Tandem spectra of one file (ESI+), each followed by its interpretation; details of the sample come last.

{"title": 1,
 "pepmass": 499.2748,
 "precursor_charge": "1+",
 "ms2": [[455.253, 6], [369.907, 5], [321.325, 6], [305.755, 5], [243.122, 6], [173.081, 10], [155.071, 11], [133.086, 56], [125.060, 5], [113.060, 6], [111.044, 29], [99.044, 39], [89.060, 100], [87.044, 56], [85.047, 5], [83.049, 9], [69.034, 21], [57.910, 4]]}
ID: Ion C22H43O12+, likely [M+H]+ of C22H42O12; structure open. Estimated probability 0.92. Eluted at 2.7 min.
Peak assignments: 69.034: C4H5O+ | 83.049: C5H7O+ | 87.044: C4H7O2+ | 89.060: C4H9O2+ | 99.044: C5H7O2+ | 111.044: C6H7O2+ | 113.060: C6H9O2+ | 125.060: C7H9O2+ | 133.086: C6H13O3+ | 155.071: C8H11O3+ | 173.081: C8H13O4+ | 243.122: C12H19O5+
Structure candidates for C22H42O12 [M+H]+, most likely first: OCCOCCOCCOCCOC1COC2C(OCCOCCOCCOCCO)COC12 (0.43) | O=C(CCCCC(=O)OCCOCCOCCOCCO)OCCOCCOCCOCCO (0.11) | something else (0.46)

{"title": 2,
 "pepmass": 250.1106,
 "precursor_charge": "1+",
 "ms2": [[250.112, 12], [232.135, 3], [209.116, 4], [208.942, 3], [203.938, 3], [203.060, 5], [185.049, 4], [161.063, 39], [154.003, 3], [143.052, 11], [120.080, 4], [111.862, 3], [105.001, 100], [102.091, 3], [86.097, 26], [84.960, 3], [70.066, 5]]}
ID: Ion C10H20NO4S+, likely [M+H]+ of C10H19NO4S; structure open. Class: Carboxylic acids and derivatives. Estimated probability 0.93. Eluted at 2.7 min.
Peak assignments: 70.066: C4H8N+ (loss of C6H12O4S) | 86.097: C5H12N+ (loss of C5H8O4S) | 105.001: C3H5O2S+ (loss of C7H15NO2) | 143.052: C7H11OS+ (loss of C3H9NO3) | 161.063: C7H13O2S+ (loss of C3H7NO2) | 250.112: C10H20NO4S+ precursor
Structure candidates for C10H19NO4S [M+H]+, most likely first: 2-amino-3-(3-butoxy-3-oxopropyl)sulfanylpropanoic acid, CCCCOC(=O)CCSCC(N)C(=O)O (0.46) | NC(CSCCCCCCC(=O)O)C(=O)O (in silico) (0.05) | something else (0.49)

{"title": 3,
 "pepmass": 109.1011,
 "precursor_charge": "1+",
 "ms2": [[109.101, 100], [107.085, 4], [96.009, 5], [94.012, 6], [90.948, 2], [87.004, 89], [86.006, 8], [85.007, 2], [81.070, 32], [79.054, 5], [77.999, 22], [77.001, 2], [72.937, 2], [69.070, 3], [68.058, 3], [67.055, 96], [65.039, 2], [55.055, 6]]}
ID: The ion is C8H13+. Possibly formed in the source. Estimated probability 1.00. Eluted at 2.7 min.
Peak assignments: 55.055: C4H7+ (loss of C4H6) | 67.055: C5H7+ (loss of C3H6) | 79.054: C6H7+ (loss of C2H6) | 81.070: C6H9+ (loss of C2H4) | 109.101: C8H13+ precursor

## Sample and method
Sample origin: Mus musculus
Acquired on: Q Exactive
Treatment: sleep deprivation
Extract: methanol-water (4:1)
Material: serum
Method: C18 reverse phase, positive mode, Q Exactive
Strain: C57BL/6N
Project: ONR Primary - plasma
Tags: sleep, GNPS, plasma, metabolomics
